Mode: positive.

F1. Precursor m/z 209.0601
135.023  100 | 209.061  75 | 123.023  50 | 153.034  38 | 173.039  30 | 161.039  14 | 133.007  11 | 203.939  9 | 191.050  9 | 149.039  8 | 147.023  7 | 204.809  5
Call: Level 4: C14H9O2+. Retention time: 54 s.

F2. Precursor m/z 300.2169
86.097  100 [C5H12N+] | 300.217  25 [precursor] | 123.117  21 [C9H15+ loss of C7H15NO4] | 81.070  7 [C6H9+] | 115.039  5 [C5H7O3+ loss of C11H23NO] | 112.112  4 [C7H14N+ loss of C9H16O4]
Call: Ion C16H30NO4+, likely [M+H]+ of C16H29NO4; structure open. (p = 0.81). Retention time: 55 s.
Chance of each structure for C16H29NO4 [M+H]+: CCN1C(C)(C)CC(OC(=O)CCC(=O)OC)CC1(C)C, p=31%; CCN1C(C)(C)CC(OC(=O)CCCC(=O)O)CC1(C)C (in silico), p=10%; other, p=59%

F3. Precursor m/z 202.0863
160.076  100 [C10H10NO+ loss of C2H2O] | 170.060  11 [C11H8NO+ loss of CH4O] | 202.086  10 [precursor] | 143.073  4
Call: Ion formula C12H12NO2+; adduct and structure open. Likely class: Indoles and derivatives. (p = 1.00). Retention time: 60 s.

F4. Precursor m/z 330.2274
116.107  100 [C6H14NO+] | 123.117  27 [C9H15+] | 330.228  17 [precursor] | 81.070  9 [C6H9+] | 76.076  9 [C3H10NO+] | 84.081  7 [C5H10N+] | 115.039  6 [C5H7O3+] | 142.122  5 [C8H16NO+ loss of C9H16O4]
Call: Ion C17H32NO5+, likely [M+H]+ of C17H31NO5; structure open. (p = 0.97). Retention time: 73 s.
Chance of each structure for C17H31NO5 [M+H]+: COCCN1C(C)(C)CC(OC(=O)CCCC(=O)O)CC1(C)C (in silico), p=9%; COCCN1C(C)(C)CC(OC(=O)CCC(=O)OC)CC1(C)C (in silico), p=6%; other, p=85%

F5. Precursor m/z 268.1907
268.191  100 [precursor] | 174.149  67 [C9H20NO2+ loss of C6H6O] | 98.097  56 [C6H12N+ loss of C9H14O3] | 250.180  49 [C15H24NO2+ loss of H2O] | 156.138  36 [C9H18NO+ loss of C6H8O2] | 116.107  19 [C6H14NO+ loss of C9H12O2] | 107.049  14 [C7H7O+ loss of C8H19NO2] | 136.062  12 | 135.081  12 [C9H11O+ loss of C6H15NO2] | 59.050  11 [C3H7O+] | 112.112  9 [C7H14N+ loss of C8H12O3] | 70.066  8 [C4H8N+ loss of C11H18O3] | 114.091  7 [C6H12NO+ loss of C9H14O2] | 81.070  7 [C6H9+ loss of C9H17NO3]
Call: Ion C15H26NO3+, likely [M+H]+ of C15H25NO3; structure open. (p = 0.99). Retention time: 82 s.
Chance of each structure for C15H25NO3 [M+H]+: CC(O)CN(CC(C)O)CC(C)Oc1ccccc1 (in silico), p=14%; CC(O)CN(CC(C)O)C(C)COc1ccccc1 (in silico), p=5%; other, p=81%

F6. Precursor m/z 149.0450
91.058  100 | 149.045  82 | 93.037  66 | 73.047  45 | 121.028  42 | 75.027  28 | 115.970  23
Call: Unassigned. Retention time: 88 s.

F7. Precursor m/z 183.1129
155.118  100 [C8H15N2O+ loss of CO] | 127.123  57 [C7H15N2+ loss of C2O2] | 86.097  24 [C5H12N+ loss of C4H3NO2] | 116.966  20 | 98.097  15 [C6H12N+ loss of C3H3NO2] | 170.978  12 | 113.964  11 | 74.097  11 [C4H12N+ loss of C5H3NO2] | 99.056  10 [C4H7N2O+ loss of C5H8O] | 164.985  10 | 142.982  9 | 155.975  8 | 183.113  7 [precursor] | 131.974  6
Call: Ion formula C9H15N2O2+; adduct and structure open. (p = 0.97). Retention time: 89 s.
Chance of each structure for C9H14N2O2 [M+H]+: Cyclo(dehydroala-Leu), C=C1NC(=O)C(CC(C)C)NC1=O, p=22%; Cyclo-(dehydroAla-Ile), C=C1NC(=O)C(C(C)CC)NC1=O, p=4%; other, p=74%

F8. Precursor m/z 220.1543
104.071  100 [C4H10NO2+ loss of C6H12O2] | 202.144  75 [C10H20NO3+ loss of H2O] | 122.081  60 [C4H12NO3+ loss of C6H10O] | 56.050  27 [C3H6N+ loss of C7H16O4] | 86.061  24 | 71.086  22 [C5H11+ loss of C5H11NO4] | 57.034  15 | 99.081  15 [C6H11O+ loss of C4H11NO3] | 220.154  9 [precursor] | 98.097  6 | 68.050  6 | 205.159  4
Call: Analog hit: hexanoylhomoserine | CCCCCC(=O)NC(CCO)C(=O)O | [M+H]+ | delta +2.0157 | +H2. That gives C10H21NO4 ([M+H]+). Treat the relationship as a lead only. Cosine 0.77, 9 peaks. Retention time: 100 s.

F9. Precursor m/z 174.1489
69.070  100 [C5H9+ loss of C4H11NO2] | 132.081  89 | 97.102  51 [C7H13+ loss of C2H7NO2] | 139.112  49 [C9H15O+ loss of H2O + NH3] | 121.101  46 [C9H13+ loss of 2 H2O + NH3] | 81.070  36 [C6H9+ loss of C3H11NO2] | 118.065  26 | 93.070  24 [C7H9+ loss of C2H11NO2] | 95.086  22 [C7H11+ loss of C2H9NO2] | 159.104  20 | 156.139  20 [C9H18NO+ loss of H2O] | 57.071  20 [C4H9+ loss of C5H11NO2] | 57.034  19 [C3H5O+ loss of C6H15NO] | 97.065  18 [C6H9O+ loss of C3H11NO]
Call: Ion formula C9H20NO2+; adduct and structure open. (p = 1.00). Retention time: 108 s.

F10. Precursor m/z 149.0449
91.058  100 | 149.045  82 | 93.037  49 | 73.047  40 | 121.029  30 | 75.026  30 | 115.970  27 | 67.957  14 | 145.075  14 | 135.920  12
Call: Not annotated. Retention time: 114 s.

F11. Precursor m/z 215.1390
197.128  100 [C10H17N2O2+ loss of H2O] | 179.118  25 [C10H15N2O+ loss of 2 H2O] | 81.070  13 | 99.081  12 | 215.142  7 [precursor] | 95.086  6 [C7H11+ loss of C3H8N2O3] | 109.101  4 [C8H13+ loss of C2H6N2O3] | 136.112  4 [C9H14N+ loss of CH5NO3] | 74.097  4
Call: Dethiobiotin, C10H18N2O3, [M+H]+, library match (level 2). SMILES CC1NC(=O)NC1CCCCCC(=O)O. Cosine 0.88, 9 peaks. Retention time: 119 s.

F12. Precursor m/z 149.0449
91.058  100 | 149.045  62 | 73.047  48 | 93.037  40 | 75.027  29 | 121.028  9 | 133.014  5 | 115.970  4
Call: Unassigned. Retention time: 120 s.

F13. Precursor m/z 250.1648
232.154  100 [C11H22NO4+ loss of H2O] | 122.081  37 [C4H12NO3+ loss of C7H12O2] | 104.071  29 [C4H10NO2+ loss of C7H14O3] | 57.034  16 [C3H5O+ loss of C8H19NO4] | 214.144  13 [C11H20NO3+ loss of 2 H2O] | 227.034  12 | 56.050  8 [C3H6N+ loss of C8H18O5] | 86.061  7 [C4H8NO+ loss of C7H16O4] | 84.045  7 [C4H6NO+ loss of C7H18O4] | 220.977  6 | 105.032  6 | 68.993  5 | 94.090  5
Call: Ion C11H24NO5+, likely [M+H]+ of C11H23NO5; structure open. (p = 0.94). Retention time: 121 s.

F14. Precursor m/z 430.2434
216.123  100 [C10H18NO4+] | 159.065  33 [C7H11O4+] | 123.117  31 [C9H15+] | 115.039  17 [C5H7O3+] | 81.070  13 [C6H9+] | 102.092  11 [C5H12NO+] | 430.243  10 [precursor] | 84.081  9 [C5H10N+] | 99.044  9 [C5H7O2+] | 242.138  5 [C12H20NO4+ loss of C9H16O4] | 176.092  4 [C7H14NO4+]
Call: Ion formula C21H36NO8+; adduct and structure open. Likely class: Carboxylic acids and derivatives. (p = 0.99). Retention time: 122 s.

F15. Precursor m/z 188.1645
86.097  100 [C5H12N+ loss of C5H10O2] | 167.056  50 | 164.984  11 | 149.045  10 | 69.070  8 [C5H9+ loss of C5H13NO2]
Call: Ion C10H22NO2+, likely [M+H]+ of C10H21NO2; structure open. (p = 0.95). Retention time: 124 s.

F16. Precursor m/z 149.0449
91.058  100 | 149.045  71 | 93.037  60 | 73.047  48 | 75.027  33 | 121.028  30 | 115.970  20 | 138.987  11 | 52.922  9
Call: No confident match or formula. Retention time: 125 s.

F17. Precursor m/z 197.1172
179.106  100 [C11H15O2+ loss of H2O] | 197.116  54 [precursor] | 135.117  54 [C10H15+ loss of CH2O3] | 133.101  46 [C10H13+ loss of CH2O2 + H2O] | 107.086  43 [C8H11+ loss of C3H6O3] | 161.096  34 [C11H13O+ loss of 2 H2O] | 93.070  14 [C7H9+ loss of C4H8O3] | 105.070  9 [C8H9+ loss of C3H8O3] | 151.112  7 [C10H15O+ loss of CH2O2] | 121.065  5 [C8H9O+ loss of C3H8O2] | 91.055  5 [C7H7+ loss of C4H10O3]
Call: [M+H]+, C11H16O3, CC1(C)CC(O)CC2(C)OC(=O)C=C12, Loliolide [level 2]. Retention time: 127 s.

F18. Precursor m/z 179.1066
179.107  100 [precursor] | 133.101  51 [C10H13+ loss of CH2O2] | 107.086  28 [C8H11+ loss of C3H4O2] | 161.096  26 [C11H13O+ loss of H2O] | 59.050  11 [C3H7O+ loss of C8H8O] | 93.070  10 [C7H9+ loss of C4H6O2] | 105.070  9 [C8H9+ loss of C3H6O2] | 119.086  7 [C9H11+ loss of C2H4O2] | 91.054  7 [C7H7+ loss of C4H8O2] | 121.065  5 [C8H9O+ loss of C3H6O] | 137.059  3 [C8H9O2+ loss of C3H6] | 135.117  3 [C10H15+ loss of CO2] | 133.065  3 [C9H9O+ loss of C2H6O] | 151.111  3 [C10H15O+ loss of CO]
Call: Ion formula C11H15O2+; adduct and structure open. (p = 1.00) Co-elutes with F17, which gives this ion as a fragment: possibly formed in the source. Retention time: 128 s.

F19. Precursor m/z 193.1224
193.122  100 [precursor] | 149.096  36 [C10H13O+ loss of C2H4O] | 164.984  21 | 175.112  18 [C12H15O+ loss of H2O] | 147.117  13 [C11H15+ loss of CH2O2] | 147.080  12 [C10H11O+ loss of C2H6O] | 157.101  8 [C12H13+ loss of 2 H2O] | 91.055  7 [C7H7+ loss of C5H10O2] | 137.096  5 [C9H13O+ loss of C3H4O] | 133.101  4 [C10H13+ loss of C2H4O2] | 105.070  4 [C8H9+ loss of C4H8O2] | 69.070  4 [C5H9+ loss of C7H8O2] | 119.086  4 [C9H11+ loss of C3H6O2] | 129.070  3 [C10H9+ loss of C2H8O2]
Call: Ion formula C12H17O2+; adduct and structure open. (p = 1.00). Retention time: 129 s.
Chance of each structure for C12H16O2 [M+H]+: Dimethylbenzylcarbinyl acetate, CC(=O)OC(C)(C)Cc1ccccc1, p=23%; 6-phenylhexanoic acid, O=C(O)CCCCCc1ccccc1, p=4%; other, p=73%

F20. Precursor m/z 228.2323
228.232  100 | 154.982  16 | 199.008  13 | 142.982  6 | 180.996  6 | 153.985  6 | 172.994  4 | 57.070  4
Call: Not annotated. Retention time: 134 s.

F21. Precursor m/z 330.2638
98.097  100 [C6H12N+] | 58.066  58 [C3H8N+] | 161.081  47 [C7H13O4+ loss of C11H23N] | 330.263  29 [precursor] | 74.097  16 [C4H12N+] | 217.143  15 [C11H21O4+ loss of C7H15N] | 71.050  7 [C4H7O+] | 101.060  6 [C5H9O2+] | 119.070  5 [C5H11O3+] | 83.050  5 [C5H7O+]
Call: Ion formula C18H36NO4+; adduct and structure open. (p = 0.99). Retention time: 136 s.

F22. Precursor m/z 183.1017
109.065  100 [C7H9O+ loss of C3H6O2] | 81.070  71 [C6H9+ loss of C4H6O3] | 183.103  63 [precursor] | 127.076  41 [C7H11O2+ loss of C3H4O] | 57.034  23 [C3H5O+ loss of C7H10O2] | 74.097  20 | 155.975  18 | 98.985  18 | 116.967  16 | 113.964  15 | 131.974  12 | 170.977  9 | 79.055  8 [C6H7+ loss of C4H8O3] | 142.982  8
Call: Ion formula C10H15O3+; adduct and structure open. (p = 0.99). Retention time: 141 s.

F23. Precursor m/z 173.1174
71.086  100 [C5H11+ loss of C4H6O3] | 99.081  56 [C6H11O+ loss of C3H6O2] | 57.034  54 [C3H5O+ loss of C6H12O2] | 173.117  33 [precursor] | 117.091  29 [C6H13O2+ loss of C3H4O] | 89.060  11 [C4H9O2+ loss of C5H8O] | 75.045  5 [C3H7O2+ loss of C6H10O] | 87.045  4 [C4H7O2+ loss of C5H10O]
Call: Ion formula C9H17O3+; adduct and structure open. (p = 1.00). Retention time: 149 s.
Chance of each structure: [(2R)-2,3-dihydroxypropyl] hexanoate, CCCCCC(=O)OCC(O)CO as [M+H-H2O]+, p=28%; oxiran-2-ylmethyl hexanoate, CCCCCC(=O)OCC1CO1 as [M+H]+, p=7%; other, p=65%

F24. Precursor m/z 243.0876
243.088  100 [precursor] | 172.087  27 [C10H10N3+ loss of C2HNO2] | 216.077  26 [C11H10N3O2+ loss of HCN] | 200.082  6 [C11H10N3O+ loss of HNCO] | 198.066  5 [C11H8N3O+ loss of CH3NO] | 169.122  2 | 218.093  1 | 190.098  1
Call: Level 2: lumichrome | C12H10N4O2 | [M+H]+ | Cc1cc2nc3[nH]c(=O)[nH]c(=O)c3nc2cc1C. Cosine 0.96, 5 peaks. Retention time: 151 s.

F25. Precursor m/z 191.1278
71.086  100 [C5H11+ loss of C4H8O4] | 99.081  61 [C6H11O+ loss of C3H8O3] | 173.117  16 [C9H17O3+ loss of H2O] | 117.091  11 [C6H13O2+ loss of C3H6O2] | 57.034  10 [C3H5O+ loss of C6H14O3]
Call: Ion C9H19O4+, likely [M+H]+ of C9H18O4; structure open. (p = 0.99). Retention time: 151 s.
Chance of each structure for C9H18O4 [M+H]+: [(2R)-2,3-dihydroxypropyl] hexanoate, CCCCCC(=O)OCC(O)CO, p=49%; other, p=51%

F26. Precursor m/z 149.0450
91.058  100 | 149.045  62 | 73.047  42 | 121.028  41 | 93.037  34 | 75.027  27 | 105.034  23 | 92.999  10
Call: No confident match or formula. Retention time: 158 s.

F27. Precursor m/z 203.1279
83.086  100 [C6H11+ loss of C4H8O4] | 55.055  33 [C4H7+ loss of C6H12O4] | 111.081  26 [C7H11O+ loss of C3H8O3] | 129.091  18 [C7H13O2+ loss of C3H6O2] | 69.070  11 [C5H9+ loss of C5H10O4] | 57.034  5 [C3H5O+ loss of C7H14O3]
Call: Ion formula C10H19O4+; adduct and structure open. (p = 1.00). Retention time: 160 s.
Chance of each structure: O=C(CCCCCCO)OCC(O)CO as [M+H-H2O]+ (in silico), p=11%; 2,3-dihydroxypropyl hept-4-enoate, CCC=CCCC(=O)OCC(O)CO as [M+H]+, p=4%; other, p=85%

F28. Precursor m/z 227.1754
86.097  100 [C5H12N+ loss of C7H11NO2] | 227.176  29 [precursor] | 182.154  25 [C11H20NO+ loss of CH3NO] | 114.091  16 [C6H12NO+ loss of C6H11NO] | 154.159  15 [C10H20N+ loss of C2H3NO2] | 199.180  10 [C11H23N2O+ loss of CO] | 69.070  7 [C5H9+ loss of C7H14N2O2] | 72.045  5 [C3H6NO+ loss of C9H17NO] | 153.090  4
Call: Ion formula C12H23N2O2+; adduct and structure open. (p = 1.00). Retention time: 166 s.

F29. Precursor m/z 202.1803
149.132  100 [C11H17+ loss of 2 H2O + NH3] | 83.086  97 [C6H11+ loss of C5H13NO2] | 69.071  77 [C5H9+ loss of C6H15NO2] | 167.143  38 [C11H19O+ loss of H2O + NH3] | 81.070  32 [C6H9+ loss of C5H15NO2] | 55.055  30 [C4H7+ loss of C7H17NO2] | 107.086  29 [C8H11+ loss of C3H13NO2] | 97.065  26 [C6H9O+ loss of C5H15NO] | 93.070  25 [C7H9+ loss of C4H15NO2] | 111.081  24 [C7H11O+ loss of C4H13NO] | 57.071  21 [C4H9+ loss of C7H15NO2] | 121.101  21 [C9H13+ loss of C2H11NO2] | 95.086  18 [C7H11+ loss of C4H13NO2] | 97.102  18 [C7H13+ loss of C4H11NO2]
Call: Ion formula C11H24NO2+; adduct and structure open. (p = 1.00). Retention time: 172 s.

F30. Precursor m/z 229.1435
95.086  100 [C7H11+ loss of C5H10O4] | 155.107  78 [C9H15O2+ loss of C3H6O2] | 109.102  42 [C8H13+ loss of C4H8O4] | 137.096  32 [C9H13O+ loss of C3H8O3] | 229.143  31 [precursor] | 119.086  22 [C9H11+ loss of C3H10O4] | 85.029  22 [C4H5O2+ loss of C8H16O2] | 67.055  20 [C5H7+ loss of C7H14O4] | 93.070  18 [C7H9+ loss of C5H12O4] | 57.034  18 [C3H5O+ loss of C9H16O3] | 71.050  14 [C4H7O+ loss of C8H14O3] | 55.055  12 [C4H7+ loss of C8H14O4] | 71.086  10 [C5H11+ loss of C7H10O4] | 99.081  8 [C6H11O+ loss of C6H10O3]
Call: Ion C12H21O4+, likely [M+H]+ of C12H20O4; structure open. (p = 0.93). Retention time: 173 s.

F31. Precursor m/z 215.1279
95.086  100 [C7H11+ loss of C4H8O4] | 123.081  90 [C8H11O+ loss of C3H8O3] | 141.091  58 [C8H13O2+ loss of C3H6O2] | 81.071  33 [C6H9+ loss of C5H10O4] | 79.055  25 [C6H7+ loss of C5H12O4] | 74.097  24 | 105.070  15 [C8H9+ loss of C3H10O4] | 215.127  13 [precursor] | 67.055  9 [C5H7+ loss of C6H12O4] | 116.053  7 | 125.096  7 [C8H13O+ loss of C3H6O3] | 97.102  6 [C7H13+ loss of C4H6O4] | 55.055  4 [C4H7+ loss of C7H12O4]
Call: Ion formula C11H19O4+; adduct and structure open. (p = 1.00). Retention time: 173 s.

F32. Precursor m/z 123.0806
67.055  100 [C5H7+ loss of C3H4O] | 95.086  44 [C7H11+ loss of CO] | 123.081  36 [precursor] | 80.050  26 | 93.070  22 [C7H9+ loss of CH2O] | 55.055  18 [C4H7+ loss of C4H4O] | 95.050  18 [C6H7O+ loss of C2H4] | 81.070  13 [C6H9+ loss of C2H2O] | 96.045  8 | 79.055  5 [C6H7+ loss of C2H4O] | 100.025  5
Call: Ion formula C8H11O+; adduct and structure open. (p = 1.00). Retention time: 176 s.

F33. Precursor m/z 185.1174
111.081  100 [C7H11O+ loss of C3H6O2] | 55.019  89 [C3H3O+ loss of C7H14O2] | 185.117  59 [precursor] | 73.029  57 [C3H5O2+ loss of C7H12O] | 129.091  30 [C7H13O2+ loss of C3H4O] | 57.034  28 [C3H5O+ loss of C7H12O2] | 83.086  19 [C6H11+ loss of C4H6O3] | 55.055  17 [C4H7+ loss of C6H10O3] | 74.097  11 | 69.071  8 [C5H9+ loss of C5H8O3] | 88.022  7 | 180.071  6 | 95.016  6 | 79.952  6
Call: Ion formula C10H17O3+; adduct and structure open. (p = 0.96). Retention time: 177 s.
Chance of each structure for C10H16O3 [M+H]+: oxiran-2-ylmethyl hept-2-enoate, CCCCC=CC(=O)OCC1CO1, p=38%; other, p=62%

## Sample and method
Organism: Escherichia coli
Mass spectrometer: Q Exactive HF
This injection: genotype: wild type; extract: ethyl acetate, resuspended in 50% methanol; material: cell extract; strain: BW25113; treatment: incubated with E. coli CutA
Data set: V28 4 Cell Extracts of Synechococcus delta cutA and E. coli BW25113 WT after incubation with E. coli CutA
